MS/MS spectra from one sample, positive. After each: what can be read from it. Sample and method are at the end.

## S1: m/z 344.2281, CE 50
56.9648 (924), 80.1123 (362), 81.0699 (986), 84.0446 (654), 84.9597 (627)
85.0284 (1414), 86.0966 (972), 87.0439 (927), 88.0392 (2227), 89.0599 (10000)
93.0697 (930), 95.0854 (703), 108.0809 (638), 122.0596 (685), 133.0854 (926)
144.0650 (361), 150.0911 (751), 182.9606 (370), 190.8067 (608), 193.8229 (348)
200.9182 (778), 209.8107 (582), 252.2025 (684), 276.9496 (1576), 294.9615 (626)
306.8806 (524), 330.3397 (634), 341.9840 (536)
The ion is C14H34NO8+. Likely class: Organooxygen compounds.
Peak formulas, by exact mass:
  150.0911 C9H12NO+
  133.0854 C6H13O3+
  95.0854 C7H11+
  93.0697 C7H9+
  89.0599 C4H9O2+
  87.0439 C4H7O2+
  85.0284 C4H5O2+
  81.0699 C6H9+

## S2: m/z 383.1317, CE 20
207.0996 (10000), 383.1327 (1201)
Ion C16H24NaO9+, likely [M+Na]+ of C16H24O9; structure open.
Peak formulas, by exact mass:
  383.1327 C16H24NaO9+ (precursor)
  207.0996 C10H16NaO3+

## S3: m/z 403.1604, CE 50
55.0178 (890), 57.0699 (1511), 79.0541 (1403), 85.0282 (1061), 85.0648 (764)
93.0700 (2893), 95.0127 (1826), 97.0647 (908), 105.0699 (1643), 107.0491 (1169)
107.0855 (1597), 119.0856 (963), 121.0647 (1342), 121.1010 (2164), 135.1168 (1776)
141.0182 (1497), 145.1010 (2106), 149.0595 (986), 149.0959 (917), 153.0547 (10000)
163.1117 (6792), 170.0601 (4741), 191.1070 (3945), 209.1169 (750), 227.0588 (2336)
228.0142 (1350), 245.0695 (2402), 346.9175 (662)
Ion C18H27O10+, likely [M+H]+ of C18H26O10; structure open.
Peak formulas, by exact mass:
  209.1169 C12H17O3+
  191.1070 C12H15O2+
  163.1117 C11H15O+
  153.0547 C8H9O3+
  149.0959 C10H13O+
  149.0595 C9H9O2+
  145.1010 C11H13+
  141.0182 C6H5O4+
  135.1168 C10H15+
  121.1010 C9H13+
  121.0647 C8H9O+
  119.0856 C9H11+
  107.0855 C8H11+
  107.0491 C7H7O+
  105.0699 C8H9+
  97.0647 C6H9O+
  95.0127 C5H3O2+
  93.0700 C7H9+
  85.0648 C5H9O+
  85.0282 C4H5O2+
  79.0541 C6H7+
  57.0699 C4H9+
  55.0178 C3H3O+

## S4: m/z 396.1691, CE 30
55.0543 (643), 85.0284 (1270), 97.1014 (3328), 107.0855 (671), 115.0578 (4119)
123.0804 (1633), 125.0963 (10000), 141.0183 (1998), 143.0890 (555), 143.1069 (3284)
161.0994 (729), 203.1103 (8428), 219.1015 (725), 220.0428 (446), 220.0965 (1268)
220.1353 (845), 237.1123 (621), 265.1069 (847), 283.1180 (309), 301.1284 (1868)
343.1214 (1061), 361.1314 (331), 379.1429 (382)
Tentative composition C16H30NO8S+.
Peak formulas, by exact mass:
  343.1214 C16H23O6S+ (loss of 2 H2O + NH3)
  301.1284 C14H21O7+ (loss of C2H9NOS)
  265.1069 C14H17O5+
  237.1123 C13H17O4+
  219.1015 C13H15O3+
  203.1103 C10H19O2S+
  161.0994 C8H17OS+
  143.1069 C8H15O2+
  143.0890 C8H15S+
  141.0183 C6H5O4+
  125.0963 C8H13O+
  123.0804 C8H11O+
  115.0578 C6H11S+
  107.0855 C8H11+
  97.1014 C7H13+
  85.0284 C4H5O2+
  55.0543 C4H7+

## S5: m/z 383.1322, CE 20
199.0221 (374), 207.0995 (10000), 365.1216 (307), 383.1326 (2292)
The ion is C16H24NaO9+.
Peak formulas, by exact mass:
  383.1326 C16H24NaO9+ (precursor)
  207.0995 C10H16NaO3+
Candidates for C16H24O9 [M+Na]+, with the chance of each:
  CC(=CC1C(C(=O)OC2OC(C(=O)O)C(O)C(O)C2O)C1(C)C)CO (0.10)
  not listed (0.90)

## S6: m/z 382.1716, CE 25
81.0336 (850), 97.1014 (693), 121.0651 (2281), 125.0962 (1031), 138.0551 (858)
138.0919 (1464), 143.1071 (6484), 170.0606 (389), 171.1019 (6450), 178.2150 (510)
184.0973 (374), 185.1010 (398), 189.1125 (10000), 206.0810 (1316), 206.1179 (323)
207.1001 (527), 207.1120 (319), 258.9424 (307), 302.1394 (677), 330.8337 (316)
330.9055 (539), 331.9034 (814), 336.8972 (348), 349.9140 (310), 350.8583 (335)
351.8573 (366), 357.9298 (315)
Ion C15H28NO10+, likely [M+NH4]+ of C15H24O10; structure open.
Peak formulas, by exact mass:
  206.0810 C11H12NO3+
  189.1125 C9H17O4+
  171.1019 C9H15O3+
  143.1071 C8H15O2+
  125.0962 C8H13O+
  121.0651 C8H9O+
  97.1014 C7H13+
  81.0336 C5H5O+

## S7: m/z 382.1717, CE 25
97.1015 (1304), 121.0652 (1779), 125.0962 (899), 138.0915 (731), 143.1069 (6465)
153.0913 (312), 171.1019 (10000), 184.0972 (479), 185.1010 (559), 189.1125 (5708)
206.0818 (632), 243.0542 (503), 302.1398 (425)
Ion C15H28NO10+, likely [M+NH4]+ of C15H24O10; structure open.
Peak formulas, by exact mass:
  206.0818 C11H12NO3+
  189.1125 C9H17O4+
  184.0972 C9H14NO3+
  171.1019 C9H15O3+
  143.1069 C8H15O2+
  125.0962 C8H13O+
  121.0652 C8H9O+
  97.1015 C7H13+

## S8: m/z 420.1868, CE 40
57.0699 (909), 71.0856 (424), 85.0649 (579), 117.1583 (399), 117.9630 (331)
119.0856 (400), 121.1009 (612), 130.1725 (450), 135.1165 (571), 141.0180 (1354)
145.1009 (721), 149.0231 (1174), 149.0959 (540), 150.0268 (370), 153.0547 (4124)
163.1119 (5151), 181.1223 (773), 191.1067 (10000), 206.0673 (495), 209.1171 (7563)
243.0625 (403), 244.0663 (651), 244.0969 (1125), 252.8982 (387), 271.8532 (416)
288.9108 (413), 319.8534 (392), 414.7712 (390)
Ion C18H30NO10+, likely [M+NH4]+ of C18H26O10; structure open.
Peak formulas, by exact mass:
  244.0663 C6H14NO9+
  209.1171 C12H17O3+
  191.1067 C12H15O2+
  181.1223 C11H17O2+
  163.1119 C11H15O+
  153.0547 C8H9O3+
  149.0959 C10H13O+
  149.0231 C8H5O3+
  145.1009 C11H13+
  141.0180 C6H5O4+
  135.1165 C10H15+
  121.1009 C9H13+
  119.0856 C9H11+
  85.0649 C5H9O+
  71.0856 C5H11+
  57.0699 C4H9+

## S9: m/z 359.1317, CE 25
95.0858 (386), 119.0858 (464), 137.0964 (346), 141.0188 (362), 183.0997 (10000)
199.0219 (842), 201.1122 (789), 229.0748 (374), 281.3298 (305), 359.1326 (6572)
Ion C14H24NaO9+, likely [M+Na]+ of C14H24O9; structure open.
Peak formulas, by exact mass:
  359.1326 C14H24NaO9+ (precursor)
  201.1122 C10H17O4+
  199.0219 C6H8NaO6+
  183.0997 C8H16NaO3+
  119.0858 C9H11+

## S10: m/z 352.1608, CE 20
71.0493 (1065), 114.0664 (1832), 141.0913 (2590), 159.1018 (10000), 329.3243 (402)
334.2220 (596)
Ion C14H26NO9+, likely [M+NH4]+ of C14H22O9; structure open. Likely class: Organooxygen compounds.
Peak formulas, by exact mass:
  159.1018 C8H15O3+
  141.0913 C8H13O2+
  71.0493 C4H7O+

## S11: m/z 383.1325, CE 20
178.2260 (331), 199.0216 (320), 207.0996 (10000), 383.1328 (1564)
Ion C16H24NaO9+, likely [M+Na]+ of C16H24O9; structure open.
Peak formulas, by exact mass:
  383.1328 C16H24NaO9+ (precursor)
  207.0996 C10H16NaO3+

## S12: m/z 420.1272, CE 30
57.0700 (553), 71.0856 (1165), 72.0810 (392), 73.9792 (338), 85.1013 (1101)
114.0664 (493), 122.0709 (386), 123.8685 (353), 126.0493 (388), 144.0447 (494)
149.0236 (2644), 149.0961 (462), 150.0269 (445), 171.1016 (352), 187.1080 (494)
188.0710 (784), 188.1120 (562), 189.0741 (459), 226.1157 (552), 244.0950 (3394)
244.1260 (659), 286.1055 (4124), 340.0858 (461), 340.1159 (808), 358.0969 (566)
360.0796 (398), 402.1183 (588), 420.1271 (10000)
The ion is C15H27KNO10+. Another ion of the same compound would help confirm this.
Peak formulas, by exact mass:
  420.1271 C15H27KNO10+ (precursor)
  340.1159 C14H23KNO6+ (loss of CH4O4)
  286.1055 C11H21KNO5+
  244.0950 C9H19KNO4+
  188.0710 C11H10NO2+
  171.1016 C9H15O3+
  149.0961 C10H13O+
  149.0236 C8H5O3+
  144.0447 C9H6NO+
  85.1013 C6H13+
  72.0810 C4H10N+
  71.0856 C5H11+
  57.0700 C4H9+

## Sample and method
Organism listed for the study: Homo sapiens
Study: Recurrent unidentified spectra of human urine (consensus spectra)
